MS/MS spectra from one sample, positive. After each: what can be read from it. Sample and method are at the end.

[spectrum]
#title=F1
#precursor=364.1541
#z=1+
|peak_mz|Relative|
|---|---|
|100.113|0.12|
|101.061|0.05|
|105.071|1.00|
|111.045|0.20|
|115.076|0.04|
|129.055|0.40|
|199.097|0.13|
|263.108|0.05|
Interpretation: Ion formula probably C22H22NO4+. RT 11.9 min.
Fragment ions: 100.113 C6H14N+; 101.061 C5H9O2+; 105.071 C8H9+; 111.045 C6H7O2+; 115.076 C6H11O2+; 129.055 C6H9O3+; 199.097 C10H15O4+ (C12H7N lost); 263.108 C18H15O2+ (C4H7NO2 lost)

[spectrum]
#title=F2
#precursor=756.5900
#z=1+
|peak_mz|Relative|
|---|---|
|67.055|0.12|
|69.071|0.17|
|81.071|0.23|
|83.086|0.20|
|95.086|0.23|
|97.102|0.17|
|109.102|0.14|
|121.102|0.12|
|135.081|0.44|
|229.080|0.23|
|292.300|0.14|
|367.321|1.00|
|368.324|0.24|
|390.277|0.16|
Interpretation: Lipid PE O-38:3 (C43H82NO7P, [M+H]+); chains and positions are not fixed. RT 11.9 min.
Fragment ions: 67.055 C5H7+; 69.071 C5H9+; 81.071 C6H9+; 83.086 C6H11+; 95.086 C7H11+; 97.102 C7H13+; 109.102 C8H13+; 121.102 C9H13+; 135.081 C9H11O+; 292.300 C20H38N+; 367.321 C23H43O3+; 390.277 C20H41NO4P+

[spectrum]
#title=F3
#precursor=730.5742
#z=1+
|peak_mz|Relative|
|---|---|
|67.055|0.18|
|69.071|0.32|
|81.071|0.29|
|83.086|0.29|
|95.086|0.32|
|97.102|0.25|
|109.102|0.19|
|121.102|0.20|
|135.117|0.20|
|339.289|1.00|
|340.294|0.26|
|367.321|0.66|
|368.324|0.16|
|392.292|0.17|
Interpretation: The ion is C41H81NO7P+. Likely class: Glycerophospholipids. RT 11.9 min.
Fragment ions: 67.055 C5H7+; 69.071 C5H9+; 81.071 C6H9+; 83.086 C6H11+; 95.086 C7H11+; 97.102 C7H13+; 109.102 C8H13+; 121.102 C9H13+; 135.117 C10H15+; 339.289 C21H39O3+; 367.321 C23H43O3+; 392.292 C20H43NO4P+

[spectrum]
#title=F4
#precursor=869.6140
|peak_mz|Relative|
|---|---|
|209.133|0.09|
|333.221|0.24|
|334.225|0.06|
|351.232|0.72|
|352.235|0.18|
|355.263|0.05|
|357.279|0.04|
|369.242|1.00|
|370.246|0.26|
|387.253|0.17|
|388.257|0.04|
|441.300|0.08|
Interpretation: Not annotated. RT 12.0 min.

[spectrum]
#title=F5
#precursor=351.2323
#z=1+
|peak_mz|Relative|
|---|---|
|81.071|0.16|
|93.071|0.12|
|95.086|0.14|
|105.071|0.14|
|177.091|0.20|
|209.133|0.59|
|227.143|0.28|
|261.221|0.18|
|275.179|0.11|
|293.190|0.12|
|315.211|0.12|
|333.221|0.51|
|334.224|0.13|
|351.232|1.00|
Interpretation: Ion formula probably C24H31O2+. Possibly formed in the source. RT 12.0 min.
Fragment ions: 81.071 C6H9+; 93.071 C7H9+; 95.086 C7H11+; 105.071 C8H9+; 177.091 C11H13O2+ (C13H18 lost); 209.133 C16H17+ (C8H14O2 lost); 227.143 C16H19O+ (C8H12O lost); 293.190 C21H25O+ (C3H6O lost); 315.211 C24H27+ (2 H2O lost); 333.221 C24H29O+ (H2O lost); 351.232 precursor

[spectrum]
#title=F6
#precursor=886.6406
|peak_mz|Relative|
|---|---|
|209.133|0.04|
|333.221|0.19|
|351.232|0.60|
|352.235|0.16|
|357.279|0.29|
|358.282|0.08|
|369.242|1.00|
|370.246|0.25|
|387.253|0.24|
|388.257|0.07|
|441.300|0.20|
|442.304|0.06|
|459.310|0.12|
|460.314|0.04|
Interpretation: Not annotated. RT 12.0 min.

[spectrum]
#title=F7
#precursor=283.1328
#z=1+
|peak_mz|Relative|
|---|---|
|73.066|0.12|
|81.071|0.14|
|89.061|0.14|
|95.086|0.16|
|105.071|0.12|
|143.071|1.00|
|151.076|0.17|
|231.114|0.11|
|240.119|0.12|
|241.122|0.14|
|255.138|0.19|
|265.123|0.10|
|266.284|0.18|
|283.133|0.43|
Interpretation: The ion is C18H19O3+. RT 12.0 min.
Fragment ions: 73.066 C4H9O+; 81.071 C6H9+; 95.086 C7H11+ (C11H8O3 lost); 105.071 C8H9+ (C10H10O3 lost); 143.071 C7H11O3+ (C11H8 lost); 151.076 C9H11O2+ (C9H8O lost); 241.122 C16H17O2+ (C2H2O lost); 265.123 C18H17O2+ (H2O lost); 283.133 precursor

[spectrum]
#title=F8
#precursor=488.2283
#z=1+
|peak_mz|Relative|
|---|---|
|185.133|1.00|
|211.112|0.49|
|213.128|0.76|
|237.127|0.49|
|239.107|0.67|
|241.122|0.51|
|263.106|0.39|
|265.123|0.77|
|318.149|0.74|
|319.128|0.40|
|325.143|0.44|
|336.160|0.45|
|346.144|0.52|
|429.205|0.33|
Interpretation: Likely formula C26H33NO8 ([M+H]+, ion C26H34NO8+). RT 12.0 min.
Fragment ions: 185.133 C14H17+; 211.112 C15H15O+; 213.128 C15H17O+; 237.127 C17H17O+; 239.107 C16H15O2+; 265.123 C18H17O2+; 319.128 C13H21NO8+•; 336.160 C21H22NO3+ (C5H12O5 lost)

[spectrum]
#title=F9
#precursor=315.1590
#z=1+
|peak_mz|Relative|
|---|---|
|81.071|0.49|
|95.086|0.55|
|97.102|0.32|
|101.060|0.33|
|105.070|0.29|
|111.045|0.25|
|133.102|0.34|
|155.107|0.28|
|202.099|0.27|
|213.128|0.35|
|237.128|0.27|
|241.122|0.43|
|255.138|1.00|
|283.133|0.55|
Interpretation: The ion is C19H23O4+. RT 12.1 min.
Fragment ions: 81.071 C6H9+; 95.086 C7H11+; 97.102 C7H13+; 101.060 C5H9O2+; 105.070 C8H9+; 111.045 C6H7O2+; 133.102 C10H13+ (C9H10O4 lost); 155.107 C9H15O2+ (C10H8O2 lost); 202.099 C13H14O2+•; 213.128 C15H17O+ (C4H6O3 lost); 237.128 C17H17O+ (C2H6O3 lost); 241.122 C16H17O2+ (C3H6O2 lost); 255.138 C17H19O2+ (C2H4O2 lost); 283.133 C18H19O3+ (CH4O lost)

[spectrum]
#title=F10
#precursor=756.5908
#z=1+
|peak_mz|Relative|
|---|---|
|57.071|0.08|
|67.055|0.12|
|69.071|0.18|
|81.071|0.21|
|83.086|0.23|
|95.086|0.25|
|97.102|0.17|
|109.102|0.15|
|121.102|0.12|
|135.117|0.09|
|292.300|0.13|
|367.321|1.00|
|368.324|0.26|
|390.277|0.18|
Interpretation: Likely formula C43H82NO7P ([M+H]+, ion C43H83NO7P+). Likely class: Glycerophospholipids. RT 12.1 min.
Fragment ions: 57.071 C4H9+; 67.055 C5H7+; 69.071 C5H9+; 81.071 C6H9+; 83.086 C6H11+; 95.086 C7H11+; 97.102 C7H13+; 109.102 C8H13+; 121.102 C9H13+; 135.117 C10H15+; 292.300 C20H38N+; 367.321 C23H43O3+; 390.277 C20H41NO4P+

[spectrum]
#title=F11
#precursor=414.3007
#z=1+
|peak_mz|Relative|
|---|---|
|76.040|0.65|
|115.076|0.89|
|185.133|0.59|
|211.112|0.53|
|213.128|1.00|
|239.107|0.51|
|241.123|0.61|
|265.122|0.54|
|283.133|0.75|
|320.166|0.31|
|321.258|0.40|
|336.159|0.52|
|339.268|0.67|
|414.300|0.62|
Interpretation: The ion is C26H40NO3+. Possibly formed in the source. RT 12.1 min.
Fragment ions: 76.040 C2H6NO2+; 115.076 C6H11O2+; 185.133 C14H17+; 211.112 C15H15O+; 213.128 C15H17O+; 241.123 C16H17O2+ (C10H23NO lost); 321.258 C24H33+ (C2H7NO3 lost); 339.268 C24H35O+ (C2H5NO2 lost); 414.300 precursor

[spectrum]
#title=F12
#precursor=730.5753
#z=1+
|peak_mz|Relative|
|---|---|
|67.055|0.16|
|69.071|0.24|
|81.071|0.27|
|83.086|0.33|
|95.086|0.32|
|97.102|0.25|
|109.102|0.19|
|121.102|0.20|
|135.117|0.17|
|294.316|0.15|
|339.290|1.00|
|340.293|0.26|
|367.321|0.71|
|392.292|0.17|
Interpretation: The ion is C41H81NO7P+. Likely class: Glycerophospholipids. RT 12.1 min.
Fragment ions: 67.055 C5H7+; 69.071 C5H9+; 81.071 C6H9+; 83.086 C6H11+; 95.086 C7H11+; 97.102 C7H13+; 109.102 C8H13+; 121.102 C9H13+; 135.117 C10H15+; 294.316 C20H40N+; 339.290 C21H39O3+; 367.321 C23H43O3+; 392.292 C24H40O4+•

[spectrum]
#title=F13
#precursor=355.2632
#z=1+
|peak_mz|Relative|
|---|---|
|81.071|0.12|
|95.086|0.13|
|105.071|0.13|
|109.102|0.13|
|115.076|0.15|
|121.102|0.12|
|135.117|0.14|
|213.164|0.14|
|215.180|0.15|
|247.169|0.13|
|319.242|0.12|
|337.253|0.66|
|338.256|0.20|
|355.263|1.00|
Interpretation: The ion is C24H35O2+. Likely class: Steroids and steroid derivatives. Possibly formed in the source. RT 12.2 min.
Fragment ions: 81.071 C6H9+; 95.086 C7H11+; 105.071 C8H9+; 109.102 C8H13+; 115.076 C6H11O2+; 121.102 C9H13+; 135.117 C10H15+; 213.164 C16H21+ (C8H14O2 lost); 215.180 C16H23+ (C8H12O2 lost); 247.169 C16H23O2+ (C8H12 lost); 319.242 C24H31+ (2 H2O lost); 337.253 C24H33O+ (H2O lost); 355.263 precursor

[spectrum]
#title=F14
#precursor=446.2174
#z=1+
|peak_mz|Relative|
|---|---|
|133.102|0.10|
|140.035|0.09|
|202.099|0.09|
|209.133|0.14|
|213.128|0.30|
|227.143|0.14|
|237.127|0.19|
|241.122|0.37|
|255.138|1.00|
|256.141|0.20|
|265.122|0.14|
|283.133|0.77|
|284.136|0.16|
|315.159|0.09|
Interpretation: The ion is C24H32NO7+. RT 12.2 min.
Fragment ions: 133.102 C10H13+; 140.035 C6H6NO3+; 209.133 C16H17+; 213.128 C15H17O+; 227.143 C16H19O+; 237.127 C17H17O+; 241.122 C16H17O2+; 255.138 C17H19O2+ (C7H13NO5 lost); 265.122 C18H17O2+ (C6H15NO5 lost); 283.133 C18H19O3+ (C6H13NO4 lost)

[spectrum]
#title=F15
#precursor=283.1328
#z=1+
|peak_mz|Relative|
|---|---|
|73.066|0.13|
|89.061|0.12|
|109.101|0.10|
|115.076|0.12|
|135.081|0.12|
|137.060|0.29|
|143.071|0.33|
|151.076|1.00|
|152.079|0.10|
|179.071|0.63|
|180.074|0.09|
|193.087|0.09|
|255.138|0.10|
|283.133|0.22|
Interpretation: The ion is C18H19O3+. RT 12.2 min.
Fragment ions: 73.066 C4H9O+; 109.101 C8H13+ (C10H6O3 lost); 115.076 C6H11O2+ (C12H8O lost); 135.081 C9H11O+ (C9H8O2 lost); 137.060 C8H9O2+ (C10H10O lost); 143.071 C7H11O3+ (C11H8 lost); 151.076 C9H11O2+ (C9H8O lost); 179.071 C10H11O3+ (C8H8 lost); 193.087 C11H13O3+ (C7H6 lost); 255.138 C17H19O2+ (CO lost); 283.133 precursor

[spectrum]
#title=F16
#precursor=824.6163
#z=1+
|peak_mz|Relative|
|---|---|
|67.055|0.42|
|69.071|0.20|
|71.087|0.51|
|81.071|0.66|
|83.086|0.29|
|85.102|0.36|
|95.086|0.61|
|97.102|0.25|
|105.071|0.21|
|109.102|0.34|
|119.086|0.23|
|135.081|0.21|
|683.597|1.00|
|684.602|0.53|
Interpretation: [M+H]+ of PE 42:4, C47H86NO8P (rule-based lipid annotation). Sum composition; the individual chains are not resolved. RT 12.2 min.
Fragment ions: 67.055 C5H7+; 69.071 C5H9+; 71.087 C5H11+; 81.071 C6H9+; 83.086 C6H11+; 85.102 C6H13+; 95.086 C7H11+; 97.102 C7H13+; 105.071 C8H9+; 109.102 C8H13+; 119.086 C9H11+; 135.081 C9H11O+; 683.597 C45H79O4+ (C2H8NO4P lost)

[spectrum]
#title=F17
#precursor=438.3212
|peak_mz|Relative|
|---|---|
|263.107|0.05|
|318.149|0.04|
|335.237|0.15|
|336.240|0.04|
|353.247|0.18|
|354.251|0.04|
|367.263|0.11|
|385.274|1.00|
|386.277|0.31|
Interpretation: No annotation. RT 12.2 min.

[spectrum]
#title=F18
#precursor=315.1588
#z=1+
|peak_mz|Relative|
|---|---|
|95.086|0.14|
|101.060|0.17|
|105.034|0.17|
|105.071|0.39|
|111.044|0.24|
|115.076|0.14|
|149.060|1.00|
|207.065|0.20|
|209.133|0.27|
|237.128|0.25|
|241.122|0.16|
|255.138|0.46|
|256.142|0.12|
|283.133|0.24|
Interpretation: The ion is C19H23O4+. RT 12.2 min.
Fragment ions: 95.086 C7H11+; 101.060 C5H9O2+; 105.034 C7H5O+; 105.071 C8H9+; 111.044 C6H7O2+; 115.076 C6H11O2+; 149.060 C9H9O2+ (C10H14O2 lost); 207.065 C11H11O4+ (C8H12 lost); 209.133 C16H17+ (C3H6O4 lost); 237.128 C17H17O+ (C2H6O3 lost); 255.138 C17H19O2+ (C2H4O2 lost); 283.133 C18H19O3+ (CH4O lost)

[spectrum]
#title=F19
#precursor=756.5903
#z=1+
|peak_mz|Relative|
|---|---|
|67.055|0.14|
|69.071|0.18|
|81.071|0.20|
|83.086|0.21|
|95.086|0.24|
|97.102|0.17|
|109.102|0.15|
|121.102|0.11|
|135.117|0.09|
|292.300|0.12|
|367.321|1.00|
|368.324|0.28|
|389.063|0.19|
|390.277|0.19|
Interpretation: Likely formula C43H82NO7P ([M+H]+, ion C43H83NO7P+). Likely class: Glycerophospholipids. RT 12.3 min.
Fragment ions: 67.055 C5H7+; 69.071 C5H9+; 81.071 C6H9+; 83.086 C6H11+; 95.086 C7H11+; 97.102 C7H13+; 109.102 C8H13+; 121.102 C9H13+; 135.117 C10H15+; 292.300 C20H38N+; 367.321 C23H43O3+; 390.277 C20H41NO4P+

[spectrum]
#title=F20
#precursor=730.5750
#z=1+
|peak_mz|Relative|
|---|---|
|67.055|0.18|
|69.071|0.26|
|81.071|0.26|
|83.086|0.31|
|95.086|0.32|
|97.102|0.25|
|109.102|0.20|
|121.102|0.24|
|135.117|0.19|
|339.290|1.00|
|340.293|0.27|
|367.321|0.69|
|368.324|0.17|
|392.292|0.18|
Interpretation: The ion is C41H81NO7P+. Likely class: Glycerophospholipids. RT 12.3 min.
Fragment ions: 67.055 C5H7+; 69.071 C5H9+; 81.071 C6H9+; 83.086 C6H11+; 95.086 C7H11+; 97.102 C7H13+; 109.102 C8H13+; 121.102 C9H13+; 135.117 C10H15+; 339.290 C21H39O3+; 367.321 C23H43O3+; 392.292 C24H40O4+•

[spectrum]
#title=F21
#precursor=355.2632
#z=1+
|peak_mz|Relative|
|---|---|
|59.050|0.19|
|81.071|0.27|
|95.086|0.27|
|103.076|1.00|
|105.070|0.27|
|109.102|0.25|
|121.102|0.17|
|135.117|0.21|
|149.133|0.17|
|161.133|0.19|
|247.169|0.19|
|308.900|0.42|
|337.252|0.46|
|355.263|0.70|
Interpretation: The ion is C24H35O2+. Likely class: Steroids and steroid derivatives. Possibly formed in the source. RT 12.3 min.
Fragment ions: 59.050 C3H7O+; 81.071 C6H9+; 95.086 C7H11+; 103.076 C5H11O2+; 105.070 C8H9+; 109.102 C8H13+; 121.102 C9H13+; 135.117 C10H15+; 149.133 C11H17+; 161.133 C12H17+ (C12H18O2 lost); 247.169 C16H23O2+ (C8H12 lost); 355.263 precursor

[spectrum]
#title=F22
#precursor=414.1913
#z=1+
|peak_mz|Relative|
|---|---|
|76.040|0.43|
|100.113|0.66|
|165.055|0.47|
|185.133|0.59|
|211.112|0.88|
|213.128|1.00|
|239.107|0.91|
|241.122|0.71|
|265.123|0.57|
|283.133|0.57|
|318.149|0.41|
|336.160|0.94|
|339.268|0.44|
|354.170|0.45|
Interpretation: Likely formula C23H27NO6 ([M+H]+, ion C23H28NO6+). RT 12.4 min.
Fragment ions: 76.040 C2H6NO2+; 100.113 C6H14N+; 165.055 C9H9O3+; 185.133 C14H17+; 211.112 C15H15O+; 213.128 C15H17O+; 239.107 C16H15O2+ (C7H13NO4 lost); 241.122 C16H17O2+ (C7H11NO4 lost); 265.123 C18H17O2+ (C5H11NO4 lost); 283.133 C18H19O3+ (C5H9NO3 lost); 318.149 C21H20NO2+ (C2H8O4 lost); 336.160 C21H22NO3+ (C2H6O3 lost); 354.170 C21H24NO4+ (C2H4O2 lost)

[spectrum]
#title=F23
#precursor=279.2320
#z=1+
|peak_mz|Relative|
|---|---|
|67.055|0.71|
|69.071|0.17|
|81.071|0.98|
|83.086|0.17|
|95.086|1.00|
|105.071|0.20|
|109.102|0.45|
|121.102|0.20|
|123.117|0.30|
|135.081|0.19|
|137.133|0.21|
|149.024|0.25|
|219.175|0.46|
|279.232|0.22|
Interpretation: The ion is C18H31O2+. Likely class: Fatty Acyls. RT 12.4 min.
Fragment ions: 67.055 C5H7+; 69.071 C5H9+; 81.071 C6H9+ (C12H22O2 lost); 83.086 C6H11+ (C12H20O2 lost); 95.086 C7H11+ (C11H20O2 lost); 105.071 C8H9+ (C10H22O2 lost); 109.102 C8H13+ (C10H18O2 lost); 121.102 C9H13+ (C9H18O2 lost); 123.117 C9H15+ (C9H16O2 lost); 135.081 C9H11O+ (C9H20O lost); 137.133 C10H17+ (C8H14O2 lost); 219.175 C15H23O+ (C3H8O lost); 279.232 precursor

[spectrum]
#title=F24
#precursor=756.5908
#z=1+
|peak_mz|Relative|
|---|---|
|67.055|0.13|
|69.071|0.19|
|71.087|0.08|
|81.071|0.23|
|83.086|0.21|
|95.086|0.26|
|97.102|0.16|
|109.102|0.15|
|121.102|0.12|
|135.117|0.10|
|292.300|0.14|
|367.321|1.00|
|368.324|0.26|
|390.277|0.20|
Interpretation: Likely formula C43H82NO7P ([M+H]+, ion C43H83NO7P+). Likely class: Glycerophospholipids. RT 12.4 min.
Fragment ions: 67.055 C5H7+; 69.071 C5H9+; 71.087 C5H11+; 81.071 C6H9+; 83.086 C6H11+; 95.086 C7H11+; 97.102 C7H13+; 109.102 C8H13+; 121.102 C9H13+; 135.117 C10H15+; 292.300 C20H38N+; 367.321 C23H43O3+; 390.277 C20H41NO4P+

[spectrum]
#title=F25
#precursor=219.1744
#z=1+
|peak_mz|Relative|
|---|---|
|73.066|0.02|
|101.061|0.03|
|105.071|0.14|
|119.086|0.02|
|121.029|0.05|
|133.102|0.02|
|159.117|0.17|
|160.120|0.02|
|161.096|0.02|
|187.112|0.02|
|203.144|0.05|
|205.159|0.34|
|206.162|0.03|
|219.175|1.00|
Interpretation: The ion is C15H23O+. RT 12.5 min.
Fragment ions: 73.066 C4H9O+ (C11H14 lost); 105.071 C8H9+ (C7H14O lost); 119.086 C9H11+ (C6H12O lost); 133.102 C10H13+ (C5H10O lost); 159.117 C12H15+ (C3H8O lost); 161.096 C11H13O+ (C4H10 lost); 203.144 C14H19O+ (CH4 lost); 205.159 C14H21O+ (CH2 lost); 219.175 precursor
Structure candidates for C15H24O2 [M+H-H2O]+, most likely first: 0.12 2,6-di-tert-butyl-4-methoxyphenol, COc1cc(C(C)(C)C)c(O)c(C(C)(C)C)c1; 0.10 3,5-Di-tert-butyl-4-hydroxybenzyl alcohol, CC(C)(C)c1cc(CO)cc(C(C)(C)C)c1O; 0.78 something else

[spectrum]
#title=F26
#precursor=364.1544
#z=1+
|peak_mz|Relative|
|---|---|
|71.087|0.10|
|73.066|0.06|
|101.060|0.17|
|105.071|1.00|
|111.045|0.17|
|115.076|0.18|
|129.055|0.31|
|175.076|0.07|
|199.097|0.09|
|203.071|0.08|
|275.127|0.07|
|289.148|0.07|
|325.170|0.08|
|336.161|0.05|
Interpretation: Ion formula probably C22H22NO4+. RT 12.5 min.
Fragment ions: 71.087 C5H11+; 73.066 C4H9O+; 101.060 C5H9O2+; 105.071 C8H9+; 111.045 C6H7O2+; 115.076 C6H11O2+; 129.055 C6H9O3+; 175.076 C11H11O2+ (C11H11NO2 lost); 199.097 C10H15O4+ (C12H7N lost); 203.071 C12H11O3+ (C10H11NO lost); 336.161 C21H22NO3+ (CO lost)

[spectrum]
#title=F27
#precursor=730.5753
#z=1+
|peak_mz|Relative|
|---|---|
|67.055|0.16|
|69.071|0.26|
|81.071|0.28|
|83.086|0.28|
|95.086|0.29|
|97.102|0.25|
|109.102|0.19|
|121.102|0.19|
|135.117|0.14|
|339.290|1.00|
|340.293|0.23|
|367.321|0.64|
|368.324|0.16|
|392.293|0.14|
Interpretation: The ion is C41H81NO7P+. Likely class: Glycerophospholipids. RT 12.5 min.
Fragment ions: 67.055 C5H7+; 69.071 C5H9+; 81.071 C6H9+; 83.086 C6H11+; 95.086 C7H11+; 97.102 C7H13+; 109.102 C8H13+; 121.102 C9H13+; 135.117 C10H15+; 339.290 C21H39O3+; 367.321 C23H43O3+; 392.293 C20H43NO4P+

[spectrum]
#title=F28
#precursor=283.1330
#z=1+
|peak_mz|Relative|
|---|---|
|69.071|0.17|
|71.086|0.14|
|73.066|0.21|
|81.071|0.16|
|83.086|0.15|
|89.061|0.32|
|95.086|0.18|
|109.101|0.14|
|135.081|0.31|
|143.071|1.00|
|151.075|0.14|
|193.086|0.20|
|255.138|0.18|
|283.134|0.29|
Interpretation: The ion is C18H19O3+. RT 12.5 min.
Fragment ions: 69.071 C5H9+; 71.086 C5H11+; 73.066 C4H9O+; 81.071 C6H9+; 83.086 C6H11+; 95.086 C7H11+ (C11H8O3 lost); 109.101 C8H13+ (C10H6O3 lost); 135.081 C9H11O+ (C9H8O2 lost); 143.071 C7H11O3+ (C11H8 lost); 151.075 C9H11O2+ (C9H8O lost); 193.086 C11H13O3+ (C7H6 lost); 255.138 C17H19O2+ (CO lost); 283.134 precursor

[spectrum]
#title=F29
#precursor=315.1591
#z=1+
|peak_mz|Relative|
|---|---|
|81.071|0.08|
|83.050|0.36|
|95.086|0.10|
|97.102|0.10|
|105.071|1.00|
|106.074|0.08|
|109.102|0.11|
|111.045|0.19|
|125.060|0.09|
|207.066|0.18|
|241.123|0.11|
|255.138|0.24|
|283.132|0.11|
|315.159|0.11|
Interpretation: The ion is C19H23O4+. RT 12.5 min.
Fragment ions: 81.071 C6H9+; 83.050 C5H7O+; 95.086 C7H11+; 97.102 C7H13+; 105.071 C8H9+; 109.102 C8H13+; 111.045 C6H7O2+; 125.060 C7H9O2+ (C12H14O2 lost); 207.066 C11H11O4+ (C8H12 lost); 241.123 C16H17O2+ (C3H6O2 lost); 255.138 C17H19O2+ (C2H4O2 lost); 315.159 precursor

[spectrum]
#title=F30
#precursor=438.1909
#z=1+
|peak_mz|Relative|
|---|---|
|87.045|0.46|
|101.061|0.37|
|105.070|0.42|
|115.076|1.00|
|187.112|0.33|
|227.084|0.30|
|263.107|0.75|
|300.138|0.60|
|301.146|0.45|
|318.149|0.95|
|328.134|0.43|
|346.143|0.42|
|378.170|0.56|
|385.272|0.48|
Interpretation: Likely formula C25H27NO6 ([M+H]+, ion C25H28NO6+). RT 12.5 min.
Fragment ions: 87.045 C4H7O2+; 101.061 C5H9O2+; 105.070 C8H9+; 115.076 C6H11O2+; 187.112 C13H15O+; 263.107 C18H15O2+ (C7H13NO4 lost); 300.138 C21H18NO+ (C4H10O5 lost); 301.146 C18H21O4+ (C7H7NO2 lost); 318.149 C21H20NO2+ (C4H8O4 lost); 328.134 C22H18NO2+ (C3H10O4 lost); 346.143 C19H22O6+•; 378.170 C23H24NO4+ (C2H4O2 lost)

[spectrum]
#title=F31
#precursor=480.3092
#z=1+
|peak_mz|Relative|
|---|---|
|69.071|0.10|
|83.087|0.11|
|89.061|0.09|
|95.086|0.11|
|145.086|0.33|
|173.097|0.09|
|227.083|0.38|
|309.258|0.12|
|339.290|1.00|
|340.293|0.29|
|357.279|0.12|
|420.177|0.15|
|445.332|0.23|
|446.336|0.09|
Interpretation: Level 3: LPE 18:1 | C23H46NO7P | [M+H]+. RT 12.5 min.
Fragment ions: 69.071 C5H9+; 83.087 C6H11+; 89.061 C4H9O2+; 95.086 C7H11+; 145.086 C7H13O3+; 173.097 C12H13O+; 227.083 C11H16O3P+; 339.290 C21H39O3+ (C2H8NO4P lost)

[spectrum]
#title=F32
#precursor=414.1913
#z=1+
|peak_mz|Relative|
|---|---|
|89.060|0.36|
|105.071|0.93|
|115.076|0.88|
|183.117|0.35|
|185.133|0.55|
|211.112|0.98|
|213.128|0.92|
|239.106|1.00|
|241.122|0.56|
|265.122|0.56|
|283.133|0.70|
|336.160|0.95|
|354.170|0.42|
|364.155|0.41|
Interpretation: Likely formula C23H27NO6 ([M+H]+, ion C23H28NO6+). RT 12.6 min.
Fragment ions: 105.071 C8H9+; 115.076 C6H11O2+; 183.117 C14H15+; 185.133 C14H17+; 211.112 C15H15O+; 213.128 C15H17O+; 239.106 C16H15O2+ (C7H13NO4 lost); 265.122 C18H17O2+ (C5H11NO4 lost); 283.133 C18H19O3+ (C5H9NO3 lost); 336.160 C21H22NO3+ (C2H6O3 lost); 354.170 C21H24NO4+ (C2H4O2 lost); 364.155 C22H22NO4+ (CH6O2 lost)

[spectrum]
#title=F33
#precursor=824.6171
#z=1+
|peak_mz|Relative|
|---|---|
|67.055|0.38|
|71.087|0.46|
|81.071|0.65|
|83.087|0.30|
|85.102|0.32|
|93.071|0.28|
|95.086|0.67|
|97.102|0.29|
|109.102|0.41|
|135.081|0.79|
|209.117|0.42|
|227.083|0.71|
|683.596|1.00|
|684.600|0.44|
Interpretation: Level 3: PE 42:4 | C47H86NO8P | [M+H]+. RT 12.6 min.
Fragment ions: 67.055 C5H7+; 71.087 C5H11+; 81.071 C6H9+; 83.087 C6H11+; 85.102 C6H13+; 93.071 C7H9+; 95.086 C7H11+; 97.102 C7H13+; 109.102 C8H13+; 135.081 C9H11O+; 209.117 C12H17O3+; 227.083 C11H16O3P+

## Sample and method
Species: Fusarium fujikuroi
Acquired on: Q Exactive
Medium: low-nitrogen ICI medium (6 mM NH4NO3)
Material: culture extract
Treatment: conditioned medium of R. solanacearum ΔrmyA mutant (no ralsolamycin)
Study: Fusarium
Keywords: Co-Culture 10% ICI 100% ICI
MassIVE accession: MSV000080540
